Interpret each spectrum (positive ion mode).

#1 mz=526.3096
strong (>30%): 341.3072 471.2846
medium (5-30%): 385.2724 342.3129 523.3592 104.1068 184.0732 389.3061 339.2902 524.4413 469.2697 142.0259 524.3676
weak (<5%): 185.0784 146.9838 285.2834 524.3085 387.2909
Not annotated. Retention time: 488 s.

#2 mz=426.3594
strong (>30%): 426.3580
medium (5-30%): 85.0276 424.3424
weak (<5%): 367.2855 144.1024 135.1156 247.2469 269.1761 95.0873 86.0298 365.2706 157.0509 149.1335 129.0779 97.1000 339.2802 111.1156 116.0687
CAR 18:1, C25H47NO4, [M+H]+; acylcarnitine by its class-specific fragments. Double-bond position and branching are not determined. Retention time: 489 s.
Fragment ions: 85.0276 C4H5O2+; 144.1024 C7H14NO2+; 367.2855 C22H39O4+ loss of C3H9N; 426.3580 C25H48NO4+ (precursor)

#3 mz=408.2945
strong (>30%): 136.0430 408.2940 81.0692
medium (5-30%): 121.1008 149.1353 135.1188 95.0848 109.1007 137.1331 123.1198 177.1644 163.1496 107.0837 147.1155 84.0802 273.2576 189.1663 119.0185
Ion C24H42NO2S+, likely [M+H]+ of C24H41NO2S; structure open. Retention time: 489 s.
Structure candidates for C24H41NO2S [M+H]+, most likely first: COC(=O)C(N)CSCC=C(C)CCC=C(C)CCC=C(C)CCC=C(C)C, p=33%; COC(=O)C(CS)NCC=C(C)CCC=C(C)CCC=C(C)CCC=C(C)C, p=5%; COC(=O)C(N)CSC(C=C(C)CCC=C(C)C)CC=C(C)CCC=C(C)C, p=3%; not listed, p=59%
Fragment ions: 81.0692 C6H9+; 84.0802 C5H10N+; 95.0848 C7H11+; 109.1007 C8H13+; 121.1008 C9H13+; 136.0430 C4H10NO2S+; 137.1331 C10H17+; 163.1496 C12H19+; 177.1644 C13H21+; 189.1663 C11H25S+; 273.2576 C20H33+; 408.2940 C24H42NO2S+ (precursor)

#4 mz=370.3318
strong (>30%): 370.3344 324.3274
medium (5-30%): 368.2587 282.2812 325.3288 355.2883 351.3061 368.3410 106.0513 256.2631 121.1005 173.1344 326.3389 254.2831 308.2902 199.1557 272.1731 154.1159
Ion formula C22H44NO3+; adduct and structure open. Retention time: 494 s.
Fragment ions: 121.1005 C9H13+; 254.2831 C17H36N+; 256.2631 C16H34NO+; 282.2812 C18H36NO+ loss of C4H8O2; 324.3274 C21H42NO+ loss of CH2O2; 370.3344 C22H44NO3+ (precursor)

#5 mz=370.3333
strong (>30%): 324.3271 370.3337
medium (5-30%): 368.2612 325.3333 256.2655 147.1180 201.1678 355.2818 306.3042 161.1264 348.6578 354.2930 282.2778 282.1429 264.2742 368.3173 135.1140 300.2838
Ion formula C22H44NO3+; adduct and structure open. Retention time: 495 s.
Fragment ions: 147.1180 C11H15+; 256.2655 C16H34NO+; 282.2778 C18H36NO+ loss of C4H8O2; 324.3271 C21H42NO+ loss of CH2O2; 370.3337 C22H44NO3+ (precursor)

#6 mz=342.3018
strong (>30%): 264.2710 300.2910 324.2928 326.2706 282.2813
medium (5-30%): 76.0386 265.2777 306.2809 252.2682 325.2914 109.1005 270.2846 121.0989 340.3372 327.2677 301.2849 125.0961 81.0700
Ion C20H40NO3+, likely [M+H]+ of C20H39NO3; structure open. Retention time: 496 s.
Fragment ions: 76.0386 C2H6NO2+; 81.0700 C6H9+; 109.1005 C8H13+; 125.0961 C8H13O+; 252.2682 C17H34N+ loss of C3H6O3; 264.2710 C18H34N+ loss of C2H6O3; 282.2813 C18H36NO+ loss of C2H4O2; 300.2910 C18H38NO2+ loss of C2H2O; 306.2809 C20H36NO+ loss of 2 H2O; 324.2928 C20H38NO2+ loss of H2O; 326.2706 C19H36NO3+ loss of CH4

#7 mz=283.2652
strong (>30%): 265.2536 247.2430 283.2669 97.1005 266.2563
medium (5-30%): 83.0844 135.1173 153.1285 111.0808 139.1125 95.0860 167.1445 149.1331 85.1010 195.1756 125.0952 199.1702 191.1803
Ion formula C18H35O2+; adduct and structure open. Retention time: 505 s.
Fragment ions: 85.1010 C6H13+; 95.0860 C7H11+; 97.1005 C7H13+; 111.0808 C7H11O+; 125.0952 C8H13O+; 135.1173 C10H15+; 139.1125 C9H15O+; 149.1331 C11H17+; 153.1285 C10H17O+; 167.1445 C11H19O+; 195.1756 C13H23O+ loss of C5H12O; 199.1702 C12H23O2+ loss of C6H12; 247.2430 C18H31+ loss of 2 H2O; 265.2536 C18H33O+ loss of H2O; 283.2669 C18H35O2+ (precursor)

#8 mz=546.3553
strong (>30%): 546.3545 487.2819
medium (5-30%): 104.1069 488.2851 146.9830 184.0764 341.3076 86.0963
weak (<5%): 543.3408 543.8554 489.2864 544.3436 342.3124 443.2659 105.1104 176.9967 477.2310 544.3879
[M+Na]+ of C26H54NO7P. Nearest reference: LPC 18:0; the fit is partial. Branching and the place of the chain on the backbone are not determined. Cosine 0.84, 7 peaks. Retention time: 506 s.
Fragment ions: 86.0963 C5H12N+; 104.1069 C5H14NO+; 146.9830 C2H5NaO4P+; 341.3076 C21H41O3+; 487.2819 C23H45NaO7P+ loss of C3H9N; 546.3545 C26H54NNaO7P+ (precursor)

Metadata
Organism or sample type: Mus musculus
Acquired on: maXis
Treatment: high-fat diet
Strain: C57Bl/6
Material: feces
Time: 6 months
Health: NASH, obesity, CD8KO
Antibiotics: none
Genotype: Cd8a knockout
Extract: ethanol-water (9:1)
Method: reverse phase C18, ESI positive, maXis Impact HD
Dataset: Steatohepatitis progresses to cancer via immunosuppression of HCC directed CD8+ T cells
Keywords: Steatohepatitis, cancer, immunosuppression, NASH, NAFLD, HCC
